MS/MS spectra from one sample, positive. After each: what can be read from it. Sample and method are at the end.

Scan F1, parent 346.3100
- Large (> 30 %): 346.3099 [precursor] / 91.0541 [C7H7+]
- Medium (10–30 %): 254.2475 [C16H32NO+]
- Small (≤ 10 %): 211.2054 [C14H27O+] / 84.0807 [C5H10N+] / 58.0654 [C3H8N+] / 95.0854 [C7H11+] / 81.0698 [C6H9+] / 141.1272 [C9H17O+] / 71.0491 [C4H7O+] / 109.1011 [C8H13+] / 255.2511 / 123.1168 [C9H15+] / 71.0855 [C5H11+]
Assignment: The ion is C23H40NO+. Likely class: Benzene and substituted derivatives. Confidence 0.99. Eluted at 352 s.

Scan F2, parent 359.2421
- Large (> 30 %): 189.1120 [C9H17O4+] / 175.0963 [C8H15O4+] / 125.0960 [C8H13O+] / 83.0854 [C6H11+] / 97.1011 [C7H13+]
- Medium (10–30 %): 111.0804 [C7H11O+] / 153.1272 [C10H17O+] / 135.1167 [C10H15+] / 69.0699 [C5H9+] / 153.0909 [C9H13O2+] / 171.1013 [C9H15O3+] / 107.0854 [C8H11+] / 217.1431 [C11H21O4+] / 341.2324 [C19H33O5+]
Assignment: C19H35O6+; most likely C19H34O6 as [M+H]+. No structure assigned. Confidence 0.98. Eluted at 351 s.

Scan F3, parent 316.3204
- Large (> 30 %): 316.3204 [precursor]
- Medium (10–30 %): 106.0862
- Small (≤ 10 %): 149.0595 / 150.0629 / 88.0756 / 57.0701 [C4H9+] / 71.0855 [C5H11+] / 70.0651 / 85.1011 [C6H13+] / 105.0334 / 298.3102 [C19H40NO+] / 106.0368 / 151.0652
Assignment: The ion is C19H42NO2+. Confidence 0.99. Eluted at 364 s.

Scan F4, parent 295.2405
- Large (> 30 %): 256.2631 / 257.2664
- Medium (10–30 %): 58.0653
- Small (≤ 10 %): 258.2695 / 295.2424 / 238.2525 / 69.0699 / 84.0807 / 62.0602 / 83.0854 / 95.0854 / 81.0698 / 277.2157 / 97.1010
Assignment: Not annotated. Eluted at 361 s.

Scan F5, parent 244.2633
- Large (> 30 %): 244.2631 [precursor] / 62.0602 [C2H8NO+] / 58.0653 [C3H8N+]
- Small (≤ 10 %): 227.2002 / 57.0701 [C4H9+] / 71.0855 [C5H11+] / 226.2523 [C15H32N+] / 85.1011 [C6H13+] / 95.0854 [C7H11+] / 226.2169 / 109.1011 / 83.0854 / 183.1741 / 81.0698
Assignment: The ion is C15H34NO+. Confidence 1.00. Eluted at 353 s.

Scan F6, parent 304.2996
- Large (> 30 %): 304.2994 [precursor] / 91.0541 [C7H7+]
- Medium (10–30 %): 136.1120 [C9H14N+] / 212.2371 [C14H30N+]
- Small (≤ 10 %): 58.0654 [C3H8N+] / 113.0596 / 84.0807 [C5H10N+] / 211.2253 / 57.0701 [C4H9+] / 71.0855 [C5H11+] / 72.0807 [C4H10N+] / 85.0841 / 210.2213 [C14H28N+] / 92.0574
Assignment: The ion is C21H38N+. Likely class: Benzene and substituted derivatives. Confidence 1.00. Eluted at 368 s.
Candidates for C21H38N [M]+, with the chance of each: benzyl-dodecan-2-yl-dimethylazanium, CCCCCCCCCCC(C)[N+](C)(C)Cc1ccccc1, p=50%; none of these, p=50%

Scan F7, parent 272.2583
- Large (> 30 %): 86.0963 [C5H12N+] / 254.2475 [C16H32NO+] / 132.1018 [C6H14NO2+] / 272.2583 [precursor] / 72.0444 [C3H6NO+] / 230.2476 [C14H32NO+]
- Medium (10–30 %): 57.0701 [C4H9+] / 71.0855 [C5H11+] / 226.2162 [C14H28NO+] / 58.0653 [C3H8N+] / 69.0699 [C5H9+] / 81.0698 [C6H9+] / 60.0445 [C2H6NO+] / 231.2509
Assignment: C16H34NO2+; most likely C16H33NO2 as [M+H]+. No structure assigned. Confidence 0.86. Eluted at 353 s.

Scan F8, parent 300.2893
- Large (> 30 %): 239.2366 [C16H31O+] / 300.2894 [precursor]
- Medium (10–30 %): 240.2400
- Small (≤ 10 %): 95.0854 [C7H11+] / 57.0701 [C4H9+] / 109.1011 [C8H13+] / 76.0393 [C2H6NO2+] / 71.0855 [C5H11+] / 85.1011 [C6H13+] / 83.0854 [C6H11+] / 81.0698 / 183.1743 / 97.1011 / 85.0647
Assignment: The ion is C18H38NO2+. Confidence 1.00. Eluted at 358 s.

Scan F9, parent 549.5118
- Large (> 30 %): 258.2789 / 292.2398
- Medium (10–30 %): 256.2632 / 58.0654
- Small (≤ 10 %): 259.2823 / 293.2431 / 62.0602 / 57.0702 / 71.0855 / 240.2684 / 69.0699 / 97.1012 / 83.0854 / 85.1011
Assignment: No confident match or formula. Eluted at 366 s.

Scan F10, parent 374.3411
- Large (> 30 %): 374.3412 [precursor] / 91.0541 [C7H7+]
- Medium (10–30 %): 282.2787 [C18H36NO+] / 58.0654 [C3H8N+]
- Small (≤ 10 %): 149.0595 / 283.2821 / 92.0574 / 136.1120 [C9H14N+] / 336.2449 / 338.2420 / 300.2683 / 282.1572 / 244.1823 / 246.1785
Assignment: The ion is C25H44NO+. Likely class: Benzene and substituted derivatives. Confidence 1.00. Eluted at 358 s.

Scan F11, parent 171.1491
- Large (> 30 %): 171.1492 [precursor] / 89.0709 [C3H9N2O+] / 72.0444 [C3H6NO+] / 130.0498
- Medium (10–30 %): 84.0443 [C4H6NO+]
- Small (≤ 10 %): 83.0854 [C6H11+] / 148.9769 / 148.0182 / 55.0545 [C4H7+] / 153.0910 / 125.0962 [C8H13O+] / 107.0857 [C8H11+] / 69.0700 [C5H9+] / 100.1119 [C6H14N+]
Assignment: C9H19N2O+; most likely C9H18N2O as [M+H]+. No structure assigned. Confidence 0.92. Eluted at 354 s.
Candidates for C9H18N2O [M+H]+, with the chance of each: 3-Cyclohexyl-1,1-dimethylurea, CN(C)C(=O)NC1CCCCC1, p=14%; none of these, p=86%

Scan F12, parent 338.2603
- Large (> 30 %): 338.2602 [precursor] / 302.2836 [C21H36N+] / 91.0541 [C7H7+]
- Medium (10–30 %): 210.2213 [C14H28N+]
- Small (≤ 10 %): 303.2870 / 58.0653 [C3H8N+] / 246.1980 [C14H29ClN+] / 212.2370 / 211.2247 / 92.0575
Assignment: The ion is C21H37ClN+. Likely class: Benzene and substituted derivatives. Confidence 1.00. Eluted at 363 s.

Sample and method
Source given for the study: built environment
Instrument: Q Exactive
Method: C18 positive ESI Q Exactive Plus
Surface location: door_handle_lab
Extract: 50% ethanol
Material: metal surface swab
Setting: research building
Study: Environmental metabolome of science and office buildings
